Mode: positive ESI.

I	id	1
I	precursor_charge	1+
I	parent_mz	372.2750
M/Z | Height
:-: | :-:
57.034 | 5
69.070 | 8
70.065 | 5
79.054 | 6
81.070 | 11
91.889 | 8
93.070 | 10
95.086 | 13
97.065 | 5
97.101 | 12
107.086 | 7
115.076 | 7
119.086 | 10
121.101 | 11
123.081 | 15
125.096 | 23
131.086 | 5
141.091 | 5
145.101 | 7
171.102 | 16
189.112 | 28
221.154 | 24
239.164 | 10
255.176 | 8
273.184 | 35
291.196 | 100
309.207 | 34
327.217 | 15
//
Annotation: Ion formula C20H38NO5+; adduct and structure open. Another ion of the same compound would help confirm this. Eluted at 534 s.
Assigned peaks: 57.034 C3H5O+; 69.070 C5H9+; 70.065 C4H8N+; 79.054 C6H7+; 81.070 C6H9+; 93.070 C7H9+; 95.086 C7H11+; 97.065 C6H9O+; 97.101 C7H13+; 107.086 C8H11+; 115.076 C6H11O2+; 119.086 C9H11+; 121.101 C9H13+; 123.081 C8H11O+; 125.096 C8H13O+; 131.086 C10H11+; 141.091 C8H13O2+; 145.101 C11H13+; 171.102 C9H15O3+; 189.112 C9H17O4+ loss of C11H21NO; 239.164 C14H23O3+ loss of C6H15NO2; 273.184 C18H25O2+ loss of C2H13NO3; 291.196 C18H27O3+ loss of C2H11NO2; 309.207 C18H29O4+ loss of C2H9NO; 327.217 C18H31O5+ loss of C2H7N

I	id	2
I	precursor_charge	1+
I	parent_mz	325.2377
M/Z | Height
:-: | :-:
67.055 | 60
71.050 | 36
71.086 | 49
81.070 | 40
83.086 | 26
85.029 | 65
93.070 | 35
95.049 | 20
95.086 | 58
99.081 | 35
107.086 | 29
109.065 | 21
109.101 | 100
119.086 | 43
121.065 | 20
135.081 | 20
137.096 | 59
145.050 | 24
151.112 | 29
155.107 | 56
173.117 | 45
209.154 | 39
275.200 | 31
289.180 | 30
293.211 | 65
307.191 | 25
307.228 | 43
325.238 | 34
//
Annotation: Level 4: C19H33O4+. Eluted at 500 s.
Assigned peaks: 67.055 C5H7+; 71.050 C4H7O+; 71.086 C5H11+; 81.070 C6H9+; 83.086 C6H11+; 85.029 C4H5O2+; 93.070 C7H9+; 95.049 C6H7O+; 95.086 C7H11+; 99.081 C6H11O+; 107.086 C8H11+; 109.065 C7H9O+; 109.101 C8H13+; 119.086 C9H11+; 121.065 C8H9O+; 135.081 C9H11O+ loss of C10H22O3; 137.096 C9H13O+ loss of C10H20O3; 145.050 C6H9O4+ loss of C13H24; 151.112 C10H15O+ loss of C9H18O3; 155.107 C9H15O2+ loss of C10H18O2; 173.117 C9H17O3+ loss of C10H16O; 209.154 C13H21O2+ loss of C6H12O2; 275.200 C18H27O2+ loss of CH6O2; 293.211 C18H29O3+ loss of CH4O; 307.228 C19H31O3+ loss of H2O; 325.238 precursor

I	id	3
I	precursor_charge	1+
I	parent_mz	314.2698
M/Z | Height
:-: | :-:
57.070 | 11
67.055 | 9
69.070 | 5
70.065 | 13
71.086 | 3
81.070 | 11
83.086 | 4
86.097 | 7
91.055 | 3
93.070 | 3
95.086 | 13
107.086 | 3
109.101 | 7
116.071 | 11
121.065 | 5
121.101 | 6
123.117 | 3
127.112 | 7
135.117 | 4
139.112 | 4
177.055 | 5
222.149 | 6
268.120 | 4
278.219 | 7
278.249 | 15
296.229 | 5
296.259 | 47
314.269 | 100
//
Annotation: Ion formula C18H36NO3+; adduct and structure open. Eluted at 502 s.
Assigned peaks: 57.070 C4H9+; 67.055 C5H7+; 69.070 C5H9+; 70.065 C4H8N+; 71.086 C5H11+; 81.070 C6H9+; 83.086 C6H11+; 86.097 C5H12N+; 91.055 C7H7+; 93.070 C7H9+; 95.086 C7H11+; 107.086 C8H11+; 109.101 C8H13+; 116.071 C5H10NO2+ loss of C13H26O; 121.065 C8H9O+ loss of C10H27NO2; 121.101 C9H13+ loss of C9H23NO3; 123.117 C9H15+ loss of C9H21NO3; 127.112 C8H15O+ loss of C10H21NO2; 135.117 C10H15+ loss of C8H21NO3; 139.112 C9H15O+ loss of C9H21NO2; 278.249 C18H32NO+ loss of 2 H2O; 296.259 C18H34NO2+ loss of H2O; 314.269 precursor

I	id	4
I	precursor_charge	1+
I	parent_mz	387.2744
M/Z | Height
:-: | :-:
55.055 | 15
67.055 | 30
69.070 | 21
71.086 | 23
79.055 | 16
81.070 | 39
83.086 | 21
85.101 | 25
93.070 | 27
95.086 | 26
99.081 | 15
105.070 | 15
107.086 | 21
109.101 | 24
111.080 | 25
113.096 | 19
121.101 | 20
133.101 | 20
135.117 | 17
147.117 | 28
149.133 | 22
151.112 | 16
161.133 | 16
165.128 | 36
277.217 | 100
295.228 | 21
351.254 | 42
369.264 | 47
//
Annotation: Likely formula C21H38O6 ([M+H]+, ion C21H39O6+). Eluted at 516 s.
Assigned peaks: 55.055 C4H7+; 67.055 C5H7+; 69.070 C5H9+; 71.086 C5H11+; 79.055 C6H7+; 81.070 C6H9+; 83.086 C6H11+; 85.101 C6H13+; 93.070 C7H9+; 95.086 C7H11+; 99.081 C6H11O+; 105.070 C8H9+; 107.086 C8H11+; 109.101 C8H13+; 111.080 C7H11O+; 113.096 C7H13O+; 121.101 C9H13+; 133.101 C10H13+; 135.117 C10H15+; 147.117 C11H15+; 149.133 C11H17+; 151.112 C10H15O+; 161.133 C12H17+; 165.128 C11H17O+; 277.217 C18H29O2+ loss of C3H10O4; 295.228 C18H31O3+ loss of C3H8O3; 351.254 C21H35O4+ loss of 2 H2O; 369.264 C21H37O5+ loss of H2O

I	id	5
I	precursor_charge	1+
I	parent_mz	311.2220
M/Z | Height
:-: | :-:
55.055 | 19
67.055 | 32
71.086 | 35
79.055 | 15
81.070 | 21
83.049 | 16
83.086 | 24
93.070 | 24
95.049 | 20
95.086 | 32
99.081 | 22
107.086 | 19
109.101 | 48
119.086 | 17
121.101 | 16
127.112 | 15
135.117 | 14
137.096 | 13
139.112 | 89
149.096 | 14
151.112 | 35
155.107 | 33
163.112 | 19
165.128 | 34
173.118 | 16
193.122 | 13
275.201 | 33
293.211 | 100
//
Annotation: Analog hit: FA 18:3;O | [M+H]+ | delta +15.9949 | +O. Likely C18H30O4, observed as [M+H]+. The scaffold is a hypothesis. Eluted at 498 s.
Assigned peaks: 55.055 C4H7+; 67.055 C5H7+; 71.086 C5H11+; 79.055 C6H7+; 81.070 C6H9+; 83.049 C5H7O+; 83.086 C6H11+; 93.070 C7H9+; 95.049 C6H7O+; 95.086 C7H11+; 99.081 C6H11O+; 107.086 C8H11+; 109.101 C8H13+; 119.086 C9H11+ loss of C9H20O4; 121.101 C9H13+ loss of C9H18O4; 135.117 C10H15+ loss of C8H16O4; 137.096 C9H13O+ loss of C9H18O3; 139.112 C9H15O+ loss of C9H16O3; 149.096 C10H13O+ loss of C8H18O3; 151.112 C10H15O+ loss of C8H16O3; 163.112 C11H15O+ loss of C7H16O3; 165.128 C11H17O+ loss of C7H14O3; 293.211 C18H29O3+ loss of H2O

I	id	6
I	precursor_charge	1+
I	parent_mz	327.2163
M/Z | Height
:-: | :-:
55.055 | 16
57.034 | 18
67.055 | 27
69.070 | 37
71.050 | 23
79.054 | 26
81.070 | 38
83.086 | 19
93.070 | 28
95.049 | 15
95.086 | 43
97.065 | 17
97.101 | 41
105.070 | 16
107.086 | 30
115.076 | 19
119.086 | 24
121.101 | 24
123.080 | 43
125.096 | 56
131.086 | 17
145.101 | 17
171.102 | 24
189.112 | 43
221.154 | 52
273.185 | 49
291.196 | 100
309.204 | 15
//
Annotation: Ion formula C18H31O5+; adduct and structure open. Eluted at 530 s.
Assigned peaks: 55.055 C4H7+; 57.034 C3H5O+; 67.055 C5H7+; 69.070 C5H9+; 71.050 C4H7O+; 79.054 C6H7+; 81.070 C6H9+; 83.086 C6H11+; 93.070 C7H9+; 95.049 C6H7O+; 95.086 C7H11+; 97.065 C6H9O+; 97.101 C7H13+; 105.070 C8H9+; 107.086 C8H11+; 115.076 C6H11O2+; 119.086 C9H11+; 121.101 C9H13+; 123.080 C8H11O+; 125.096 C8H13O+; 131.086 C10H11+ loss of C8H20O5; 145.101 C11H13+ loss of C7H18O5; 171.102 C9H15O3+ loss of C9H16O2; 189.112 C9H17O4+ loss of C9H14O; 221.154 C14H21O2+ loss of C4H10O3; 273.185 C18H25O2+ loss of 3 H2O; 291.196 C18H27O3+ loss of 2 H2O

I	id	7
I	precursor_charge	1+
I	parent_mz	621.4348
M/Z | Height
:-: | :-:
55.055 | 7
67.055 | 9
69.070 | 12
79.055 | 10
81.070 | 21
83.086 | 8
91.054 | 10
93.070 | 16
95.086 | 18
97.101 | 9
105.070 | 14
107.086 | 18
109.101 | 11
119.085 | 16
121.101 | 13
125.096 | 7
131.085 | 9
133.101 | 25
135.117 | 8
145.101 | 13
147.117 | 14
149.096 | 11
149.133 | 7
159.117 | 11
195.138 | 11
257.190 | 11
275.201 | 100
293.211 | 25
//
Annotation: Ion formula C36H61O8+; adduct and structure open. Eluted at 526 s.
Assigned peaks: 55.055 C4H7+; 67.055 C5H7+; 69.070 C5H9+; 79.055 C6H7+; 81.070 C6H9+; 83.086 C6H11+; 91.054 C7H7+; 93.070 C7H9+; 95.086 C7H11+; 97.101 C7H13+; 105.070 C8H9+; 107.086 C8H11+; 109.101 C8H13+; 119.085 C9H11+; 121.101 C9H13+; 125.096 C8H13O+; 131.085 C10H11+; 133.101 C10H13+; 135.117 C10H15+; 145.101 C11H13+; 147.117 C11H15+; 149.096 C10H13O+; 149.133 C11H17+; 159.117 C12H15+; 195.138 C12H19O2+; 257.190 C18H25O+; 275.201 C18H27O2+; 293.211 C18H29O3+

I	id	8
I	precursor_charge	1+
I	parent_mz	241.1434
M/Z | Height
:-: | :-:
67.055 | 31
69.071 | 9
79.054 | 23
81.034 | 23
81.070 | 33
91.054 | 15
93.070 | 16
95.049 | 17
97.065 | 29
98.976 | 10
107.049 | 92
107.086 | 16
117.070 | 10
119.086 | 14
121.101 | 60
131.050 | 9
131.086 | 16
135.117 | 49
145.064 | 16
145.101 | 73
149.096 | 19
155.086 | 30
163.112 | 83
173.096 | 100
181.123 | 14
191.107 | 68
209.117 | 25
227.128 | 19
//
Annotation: Likely formula C13H20O4 ([M+H]+, ion C13H21O4+). Eluted at 507 s.
Assigned peaks: 67.055 C5H7+ loss of C8H14O4; 69.071 C5H9+ loss of C8H12O4; 79.054 C6H7+ loss of C7H14O4; 81.034 C5H5O+ loss of C8H16O3; 81.070 C6H9+ loss of C7H12O4; 91.054 C7H7+ loss of C6H14O4; 93.070 C7H9+ loss of C6H12O4; 95.049 C6H7O+ loss of C7H14O3; 97.065 C6H9O+ loss of C7H12O3; 107.049 C7H7O+ loss of C6H14O3; 107.086 C8H11+ loss of C5H10O4; 117.070 C9H9+ loss of C4H12O4; 119.086 C9H11+ loss of C4H10O4; 121.101 C9H13+ loss of C4H8O4; 131.050 C9H7O+ loss of C4H14O3; 131.086 C10H11+ loss of C3H10O4; 135.117 C10H15+ loss of C3H6O4; 145.064 C10H9O+ loss of C3H12O3; 145.101 C11H13+ loss of C2H8O4; 149.096 C10H13O+ loss of C3H8O3; 155.086 C12H11+ loss of CH10O4; 163.112 C11H15O+ loss of C2H6O3; 173.096 C12H13O+ loss of CH8O3; 181.123 C11H17O2+ loss of C2H4O2; 191.107 C12H15O2+ loss of CH6O2; 209.117 C12H17O3+ loss of CH4O; 227.128 C12H19O4+ loss of CH2
Possible structures for C13H20O4 [M+H]+ (probability): 0.19 methyl 7-(3-hydroxy-5-oxocyclopenten-1-yl)heptanoate, COC(=O)CCCCCCC1=CC(O)CC1=O; 0.03 methyl 7-(3-oxo-6-oxabicyclo[3.1.0]hexan-2-yl)heptanoate, COC(=O)CCCCCCC1C(=O)CC2OC21; 0.78 something else

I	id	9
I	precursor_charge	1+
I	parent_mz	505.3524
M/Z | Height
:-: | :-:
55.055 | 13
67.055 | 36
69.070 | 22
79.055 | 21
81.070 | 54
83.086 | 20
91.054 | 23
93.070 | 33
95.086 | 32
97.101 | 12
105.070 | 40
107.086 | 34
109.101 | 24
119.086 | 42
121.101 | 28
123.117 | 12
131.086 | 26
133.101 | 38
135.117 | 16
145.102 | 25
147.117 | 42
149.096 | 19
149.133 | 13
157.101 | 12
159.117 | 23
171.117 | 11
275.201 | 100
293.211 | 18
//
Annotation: Ion formula C30H49O6+; adduct and structure open. Eluted at 525 s.
Assigned peaks: 55.055 C4H7+; 67.055 C5H7+; 69.070 C5H9+; 79.055 C6H7+; 81.070 C6H9+; 83.086 C6H11+; 91.054 C7H7+; 93.070 C7H9+; 95.086 C7H11+; 97.101 C7H13+; 105.070 C8H9+; 107.086 C8H11+; 109.101 C8H13+; 119.086 C9H11+; 121.101 C9H13+; 123.117 C9H15+; 131.086 C10H11+; 133.101 C10H13+; 135.117 C10H15+; 145.102 C11H13+; 147.117 C11H15+; 149.096 C10H13O+; 149.133 C11H17+; 157.101 C12H13+; 159.117 C12H15+; 171.117 C13H15+; 275.201 C18H27O2+; 293.211 C18H29O3+

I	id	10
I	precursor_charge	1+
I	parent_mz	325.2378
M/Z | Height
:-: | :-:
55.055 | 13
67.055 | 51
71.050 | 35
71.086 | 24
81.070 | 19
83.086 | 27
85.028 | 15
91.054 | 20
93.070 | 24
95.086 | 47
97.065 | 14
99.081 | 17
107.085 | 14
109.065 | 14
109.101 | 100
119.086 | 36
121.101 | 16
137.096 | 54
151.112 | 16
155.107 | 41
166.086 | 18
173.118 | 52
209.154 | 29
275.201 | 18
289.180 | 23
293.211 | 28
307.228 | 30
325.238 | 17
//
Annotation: Ion formula C19H33O4+; adduct and structure open. Eluted at 537 s.
Assigned peaks: 55.055 C4H7+; 67.055 C5H7+; 71.050 C4H7O+; 71.086 C5H11+; 81.070 C6H9+; 83.086 C6H11+; 85.028 C4H5O2+; 91.054 C7H7+; 93.070 C7H9+; 95.086 C7H11+; 97.065 C6H9O+; 99.081 C6H11O+; 107.085 C8H11+; 109.065 C7H9O+; 109.101 C8H13+; 119.086 C9H11+; 121.101 C9H13+; 137.096 C9H13O+ loss of C10H20O3; 151.112 C10H15O+ loss of C9H18O3; 155.107 C9H15O2+ loss of C10H18O2; 173.118 C9H17O3+ loss of C10H16O; 209.154 C13H21O2+ loss of C6H12O2; 275.201 C18H27O2+ loss of CH6O2; 293.211 C18H29O3+ loss of CH4O; 307.228 C19H31O3+ loss of H2O; 325.238 precursor

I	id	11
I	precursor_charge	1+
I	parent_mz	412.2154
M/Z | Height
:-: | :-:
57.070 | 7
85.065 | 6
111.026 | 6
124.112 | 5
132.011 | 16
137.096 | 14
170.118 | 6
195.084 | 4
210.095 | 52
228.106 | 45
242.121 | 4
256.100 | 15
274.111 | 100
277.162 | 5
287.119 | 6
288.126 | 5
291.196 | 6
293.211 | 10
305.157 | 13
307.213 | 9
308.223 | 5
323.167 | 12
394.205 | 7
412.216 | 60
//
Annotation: Likely formula C21H33NO5S ([M+H]+, ion C21H34NO5S+). Class: Carboxylic acids and derivatives. Eluted at 533 s.
Assigned peaks: 57.070 C4H9+; 85.065 C5H9O+; 111.026 C6H7S+; 124.112 C8H14N+; 132.011 C4H6NO2S+; 137.096 C9H13O+; 170.118 C9H16NO2+; 195.084 C11H15OS+; 210.095 C11H16NOS+; 228.106 C11H18NO2S+ loss of C10H16O3; 242.121 C12H20NO2S+ loss of C9H14O3; 256.100 C12H18NO3S+ loss of C9H16O2; 274.111 C12H20NO4S+ loss of C9H14O; 277.162 C17H25OS+ loss of C4H9NO4; 288.126 C13H22NO4S+ loss of C8H12O; 291.196 C18H27O3+ loss of C3H7NO2S; 293.211 C18H29O3+ loss of C3H5NO2S; 305.157 C18H25O2S+ loss of C3H9NO3; 308.223 C18H30NO3+ loss of C3H4O2S; 323.167 C18H27O3S+ loss of C3H7NO2; 394.205 C21H32NO4S+ loss of H2O; 412.216 precursor

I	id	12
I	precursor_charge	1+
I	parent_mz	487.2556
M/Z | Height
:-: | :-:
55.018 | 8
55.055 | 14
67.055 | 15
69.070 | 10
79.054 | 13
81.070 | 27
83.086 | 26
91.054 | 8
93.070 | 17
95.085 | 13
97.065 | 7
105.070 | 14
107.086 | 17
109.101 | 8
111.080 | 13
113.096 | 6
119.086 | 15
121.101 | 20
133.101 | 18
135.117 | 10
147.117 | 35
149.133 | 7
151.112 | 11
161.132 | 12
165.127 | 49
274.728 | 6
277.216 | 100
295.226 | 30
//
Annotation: Ion formula C24H39O10+; adduct and structure open. Eluted at 533 s.
Assigned peaks: 55.018 C3H3O+; 55.055 C4H7+; 67.055 C5H7+; 69.070 C5H9+; 79.054 C6H7+; 81.070 C6H9+; 83.086 C6H11+; 91.054 C7H7+; 93.070 C7H9+; 95.085 C7H11+; 97.065 C6H9O+; 105.070 C8H9+; 107.086 C8H11+; 109.101 C8H13+; 111.080 C7H11O+; 113.096 C7H13O+; 119.086 C9H11+; 121.101 C9H13+; 133.101 C10H13+; 135.117 C10H15+; 147.117 C11H15+; 149.133 C11H17+; 151.112 C10H15O+; 161.132 C12H17+; 165.127 C11H17O+; 277.216 C18H29O2+; 295.226 C18H31O3+ loss of C6H8O7

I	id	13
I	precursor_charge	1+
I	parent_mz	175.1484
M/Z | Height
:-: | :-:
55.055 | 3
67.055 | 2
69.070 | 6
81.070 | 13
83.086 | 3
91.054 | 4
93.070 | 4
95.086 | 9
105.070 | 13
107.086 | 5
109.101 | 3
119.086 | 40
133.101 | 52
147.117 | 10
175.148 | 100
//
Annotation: Ion formula C13H19+; adduct and structure open. Eluted at 516 s.
Assigned peaks: 55.055 C4H7+ loss of C9H12; 67.055 C5H7+ loss of C8H12; 69.070 C5H9+ loss of C8H10; 81.070 C6H9+ loss of C7H10; 83.086 C6H11+ loss of C7H8; 91.054 C7H7+ loss of C6H12; 93.070 C7H9+ loss of C6H10; 95.086 C7H11+ loss of C6H8; 105.070 C8H9+ loss of C5H10; 107.086 C8H11+ loss of C5H8; 109.101 C8H13+ loss of C5H6; 119.086 C9H11+ loss of C4H8; 133.101 C10H13+ loss of C3H6; 147.117 C11H15+ loss of C2H4; 175.148 precursor
Possible structures for C13H20O [M+H-H2O]+ (probability): 0.12 2,5,5-trimethyl-1,3,6,7-tetrahydronaphthalen-2-ol, CC1(O)CC=C2C(=CCCC2(C)C)C1; 0.03 CC1=CC2=CC(O)CC(C)(C)C2CC1 (in silico); 0.85 something else

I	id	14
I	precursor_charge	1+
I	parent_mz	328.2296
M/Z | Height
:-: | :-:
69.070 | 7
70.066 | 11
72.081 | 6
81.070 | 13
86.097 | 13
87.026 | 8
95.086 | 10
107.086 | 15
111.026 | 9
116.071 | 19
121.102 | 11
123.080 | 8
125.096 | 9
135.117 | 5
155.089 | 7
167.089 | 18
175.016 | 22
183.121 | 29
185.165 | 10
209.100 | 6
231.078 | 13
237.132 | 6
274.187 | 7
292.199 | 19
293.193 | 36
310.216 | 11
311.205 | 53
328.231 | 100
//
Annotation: Tentative composition C18H34NO2S+. Eluted at 497 s.
Assigned peaks: 69.070 C5H9+; 70.066 C4H8N+; 72.081 C4H10N+; 81.070 C6H9+; 86.097 C5H12N+; 87.026 C4H7S+; 95.086 C7H11+; 107.086 C8H11+; 111.026 C6H7S+; 116.071 C5H10NO2+; 121.102 C9H13+; 123.080 C8H11O+; 125.096 C8H13O+; 135.117 C10H15+ loss of C8H19NO2S; 155.089 C9H15S+ loss of C9H19NO2; 167.089 C10H15S+ loss of C8H19NO2; 183.121 C11H19S+ loss of C7H15NO2; 293.193 C18H29OS+ loss of H2O + NH3; 311.205 C18H31O2S+ loss of NH3; 328.231 precursor

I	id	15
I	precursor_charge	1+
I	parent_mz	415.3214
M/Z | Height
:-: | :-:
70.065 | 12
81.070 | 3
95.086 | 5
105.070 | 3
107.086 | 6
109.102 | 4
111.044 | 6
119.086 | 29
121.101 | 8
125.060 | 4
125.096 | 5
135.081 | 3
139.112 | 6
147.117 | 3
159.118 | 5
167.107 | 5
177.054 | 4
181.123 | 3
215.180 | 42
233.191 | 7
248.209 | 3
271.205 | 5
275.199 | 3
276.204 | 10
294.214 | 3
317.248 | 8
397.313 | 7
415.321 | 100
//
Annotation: Formula only (level 4): ion C27H43O3+; adduct uncertain. Eluted at 510 s.
Assigned peaks: 81.070 C6H9+; 95.086 C7H11+; 105.070 C8H9+; 107.086 C8H11+; 109.102 C8H13+; 111.044 C6H7O2+; 119.086 C9H11+; 121.101 C9H13+; 125.060 C7H9O2+; 125.096 C8H13O+; 135.081 C9H11O+; 139.112 C9H15O+; 147.117 C11H15+; 159.118 C12H15+; 167.107 C10H15O2+; 177.054 C10H9O3+; 181.123 C11H17O2+; 215.180 C16H23+; 233.191 C16H25O+ loss of C11H18O2; 271.205 C19H27O+ loss of C8H16O2; 317.248 C21H33O2+ loss of C6H10O; 415.321 precursor

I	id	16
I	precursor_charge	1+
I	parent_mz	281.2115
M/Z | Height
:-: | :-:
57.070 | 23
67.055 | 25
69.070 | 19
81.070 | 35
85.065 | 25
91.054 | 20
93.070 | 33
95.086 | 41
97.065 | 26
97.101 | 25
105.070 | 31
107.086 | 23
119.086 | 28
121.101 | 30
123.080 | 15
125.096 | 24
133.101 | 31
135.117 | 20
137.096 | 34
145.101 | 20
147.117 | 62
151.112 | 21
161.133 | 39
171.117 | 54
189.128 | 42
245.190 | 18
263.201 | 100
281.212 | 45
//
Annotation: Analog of FA 18:3;O; mass difference -14.0157, -CH2. Formula C17H28O3, [M+H]+. Suggests one CH2 fewer (demethylated form or lower homolog). The link is tentative. Eluted at 510 s.
Assigned peaks: 57.070 C4H9+; 67.055 C5H7+; 69.070 C5H9+; 81.070 C6H9+; 85.065 C5H9O+ loss of C12H20O2; 91.054 C7H7+ loss of C10H22O3; 93.070 C7H9+ loss of C10H20O3; 95.086 C7H11+ loss of C10H18O3; 97.065 C6H9O+ loss of C11H20O2; 97.101 C7H13+ loss of C10H16O3; 105.070 C8H9+ loss of C9H20O3; 107.086 C8H11+ loss of C9H18O3; 119.086 C9H11+ loss of C8H18O3; 121.101 C9H13+ loss of C8H16O3; 123.080 C8H11O+ loss of C9H18O2; 125.096 C8H13O+ loss of C9H16O2; 133.101 C10H13+ loss of C7H16O3; 135.117 C10H15+ loss of C7H14O3; 137.096 C9H13O+ loss of C8H16O2; 145.101 C11H13+ loss of C6H16O3; 147.117 C11H15+ loss of C6H14O3; 151.112 C10H15O+ loss of C7H14O2; 161.133 C12H17+ loss of C5H12O3; 263.201 C17H27O2+ loss of H2O; 281.212 precursor

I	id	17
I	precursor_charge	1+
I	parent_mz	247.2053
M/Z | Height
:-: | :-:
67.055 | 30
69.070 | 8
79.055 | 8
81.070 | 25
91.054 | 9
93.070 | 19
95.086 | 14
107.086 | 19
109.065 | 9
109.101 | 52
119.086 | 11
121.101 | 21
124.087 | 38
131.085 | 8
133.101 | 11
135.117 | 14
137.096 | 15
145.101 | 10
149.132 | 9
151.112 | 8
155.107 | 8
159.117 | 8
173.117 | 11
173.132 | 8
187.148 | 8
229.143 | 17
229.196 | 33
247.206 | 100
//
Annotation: Ion formula C17H27O+; adduct and structure open. Eluted at 526 s.
Assigned peaks: 67.055 C5H7+ loss of C12H20O; 69.070 C5H9+ loss of C12H18O; 79.055 C6H7+ loss of C11H20O; 81.070 C6H9+ loss of C11H18O; 91.054 C7H7+ loss of C10H20O; 93.070 C7H9+ loss of C10H18O; 95.086 C7H11+ loss of C10H16O; 107.086 C8H11+ loss of C9H16O; 109.065 C7H9O+ loss of C10H18; 109.101 C8H13+ loss of C9H14O; 119.086 C9H11+ loss of C8H16O; 121.101 C9H13+ loss of C8H14O; 131.085 C10H11+ loss of C7H16O; 133.101 C10H13+ loss of C7H14O; 135.117 C10H15+ loss of C7H12O; 137.096 C9H13O+ loss of C8H14; 145.101 C11H13+ loss of C6H14O; 149.132 C11H17+ loss of C6H10O; 151.112 C10H15O+ loss of C7H12; 159.117 C12H15+ loss of C5H12O; 173.132 C13H17+ loss of C4H10O; 187.148 C14H19+ loss of C3H8O; 229.196 C17H25+ loss of H2O; 247.206 precursor

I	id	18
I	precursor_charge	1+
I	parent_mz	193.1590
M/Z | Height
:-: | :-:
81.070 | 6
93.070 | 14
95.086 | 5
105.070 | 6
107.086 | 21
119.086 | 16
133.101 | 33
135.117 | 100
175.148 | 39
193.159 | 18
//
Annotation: Likely formula C13H20O ([M+H]+, ion C13H21O+). Eluted at 514 s.
Assigned peaks: 81.070 C6H9+ loss of C7H12O; 93.070 C7H9+ loss of C6H12O; 95.086 C7H11+ loss of C6H10O; 105.070 C8H9+ loss of C5H12O; 107.086 C8H11+ loss of C5H10O; 119.086 C9H11+ loss of C4H10O; 133.101 C10H13+ loss of C3H8O; 135.117 C10H15+ loss of C3H6O; 175.148 C13H19+ loss of H2O; 193.159 precursor
Possible structures for C13H20O [M+H]+ (probability): 0.10 Ionone, CC(=O)C=CC1C(C)=CCCC1(C)C; 0.05 1-(3-methyl-6-prop-1-en-2-ylcyclohex-2-en-1-yl)propan-2-one, C=C(C)C1CCC(C)=CC1CC(C)=O; 0.04 pseudoionone, CC(=O)C=CC=C(C)CCC=C(C)C; 0.81 something else

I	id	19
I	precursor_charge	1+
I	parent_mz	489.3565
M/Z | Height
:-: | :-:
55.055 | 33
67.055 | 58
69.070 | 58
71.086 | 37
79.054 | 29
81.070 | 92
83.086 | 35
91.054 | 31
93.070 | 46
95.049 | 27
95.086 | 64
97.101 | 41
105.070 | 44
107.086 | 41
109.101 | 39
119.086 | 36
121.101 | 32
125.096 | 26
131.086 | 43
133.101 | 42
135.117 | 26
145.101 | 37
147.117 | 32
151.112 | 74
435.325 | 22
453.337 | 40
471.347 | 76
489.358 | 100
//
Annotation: Ion formula C30H49O5+; adduct and structure open. Eluted at 552 s.
Assigned peaks: 55.055 C4H7+; 67.055 C5H7+; 69.070 C5H9+; 71.086 C5H11+; 79.054 C6H7+; 81.070 C6H9+; 83.086 C6H11+; 91.054 C7H7+; 93.070 C7H9+; 95.049 C6H7O+; 95.086 C7H11+; 97.101 C7H13+; 105.070 C8H9+; 107.086 C8H11+; 109.101 C8H13+; 119.086 C9H11+; 121.101 C9H13+; 125.096 C8H13O+; 131.086 C10H11+; 133.101 C10H13+; 135.117 C10H15+; 145.101 C11H13+; 147.117 C11H15+; 151.112 C10H15O+; 435.325 C30H43O2+ loss of 3 H2O; 453.337 C30H45O3+ loss of 2 H2O; 471.347 C30H47O4+ loss of H2O; 489.358 precursor

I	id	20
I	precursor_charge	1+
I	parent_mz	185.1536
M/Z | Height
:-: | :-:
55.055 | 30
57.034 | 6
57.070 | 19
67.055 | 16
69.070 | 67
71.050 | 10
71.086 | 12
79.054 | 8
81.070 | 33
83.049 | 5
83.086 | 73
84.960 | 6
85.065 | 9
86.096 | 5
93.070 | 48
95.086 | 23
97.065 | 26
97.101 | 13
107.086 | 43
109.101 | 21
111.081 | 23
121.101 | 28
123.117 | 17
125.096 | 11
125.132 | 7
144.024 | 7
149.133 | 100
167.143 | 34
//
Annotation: C11H20O2, [M+H]+: delta-Undecalactone or an isomer (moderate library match). CCCCCCC1CCCC(=O)O1 The isomer gamma-Undecalactone (CCCCCCCC1CCC(=O)O1) fits about as well. (Organoheterocyclic compounds / Lactones). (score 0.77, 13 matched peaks). Eluted at 538 s.
Assigned peaks: 81.070 C6H9+ loss of C5H12O2; 83.086 C6H11+ loss of C5H10O2; 93.070 C7H9+ loss of C4H12O2; 95.086 C7H11+ loss of C4H10O2; 97.065 C6H9O+ loss of C5H12O; 107.086 C8H11+ loss of C3H10O2; 109.101 C8H13+ loss of C3H8O2; 111.081 C7H11O+ loss of C4H10O; 121.101 C9H13+ loss of C2H8O2; 123.117 C9H15+ loss of C2H6O2; 125.096 C8H13O+ loss of C3H8O; 149.133 C11H17+ loss of 2 H2O; 167.143 C11H19O+ loss of H2O

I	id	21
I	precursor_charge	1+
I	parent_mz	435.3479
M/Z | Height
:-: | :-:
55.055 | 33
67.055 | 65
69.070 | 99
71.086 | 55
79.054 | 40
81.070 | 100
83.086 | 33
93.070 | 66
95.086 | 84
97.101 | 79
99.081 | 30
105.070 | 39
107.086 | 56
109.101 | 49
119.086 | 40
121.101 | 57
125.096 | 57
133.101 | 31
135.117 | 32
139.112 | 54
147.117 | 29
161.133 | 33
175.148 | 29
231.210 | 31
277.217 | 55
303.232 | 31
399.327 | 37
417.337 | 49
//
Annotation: Ion formula C27H47O4+; adduct and structure open. Eluted at 555 s.
Assigned peaks: 55.055 C4H7+; 67.055 C5H7+; 69.070 C5H9+; 71.086 C5H11+; 79.054 C6H7+; 81.070 C6H9+; 83.086 C6H11+; 93.070 C7H9+; 95.086 C7H11+; 97.101 C7H13+; 99.081 C6H11O+; 105.070 C8H9+; 107.086 C8H11+; 109.101 C8H13+; 119.086 C9H11+; 121.101 C9H13+; 125.096 C8H13O+; 133.101 C10H13+; 135.117 C10H15+; 139.112 C9H15O+; 147.117 C11H15+; 161.133 C12H17+; 175.148 C13H19+; 231.210 C17H27+; 277.217 C18H29O2+ loss of C9H18O2; 303.232 C20H31O2+ loss of C7H16O2; 399.327 C27H43O2+ loss of 2 H2O; 417.337 C27H45O3+ loss of H2O

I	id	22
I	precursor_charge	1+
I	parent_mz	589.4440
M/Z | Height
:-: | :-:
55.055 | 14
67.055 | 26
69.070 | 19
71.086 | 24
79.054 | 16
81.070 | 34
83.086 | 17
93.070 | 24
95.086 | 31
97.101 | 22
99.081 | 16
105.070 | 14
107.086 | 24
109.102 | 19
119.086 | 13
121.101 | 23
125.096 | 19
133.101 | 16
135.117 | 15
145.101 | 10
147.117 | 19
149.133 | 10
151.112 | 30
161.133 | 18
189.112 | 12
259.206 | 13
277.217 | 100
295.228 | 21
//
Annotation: Ion formula C36H61O6+; adduct and structure open. Eluted at 553 s.
Assigned peaks: 55.055 C4H7+; 67.055 C5H7+; 69.070 C5H9+; 71.086 C5H11+; 79.054 C6H7+; 81.070 C6H9+; 83.086 C6H11+; 93.070 C7H9+; 95.086 C7H11+; 97.101 C7H13+; 99.081 C6H11O+; 105.070 C8H9+; 107.086 C8H11+; 109.102 C8H13+; 119.086 C9H11+; 121.101 C9H13+; 125.096 C8H13O+; 133.101 C10H13+; 135.117 C10H15+; 145.101 C11H13+; 147.117 C11H15+; 149.133 C11H17+; 151.112 C10H15O+; 161.133 C12H17+; 189.112 C9H17O4+; 259.206 C18H27O+; 277.217 C18H29O2+; 295.228 C18H31O3+

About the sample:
Organism: Bacteroides thetaiotaomicron
Mass spectrometer: Q Exactive
This injection: strain: VPI-5482; method: C18 reverse phase, positive mode, Q Exactive; time: 72 h; medium: PSB; treatment: Tomato extract; extract: C18 SPE, methanol-water (1:1)
Project: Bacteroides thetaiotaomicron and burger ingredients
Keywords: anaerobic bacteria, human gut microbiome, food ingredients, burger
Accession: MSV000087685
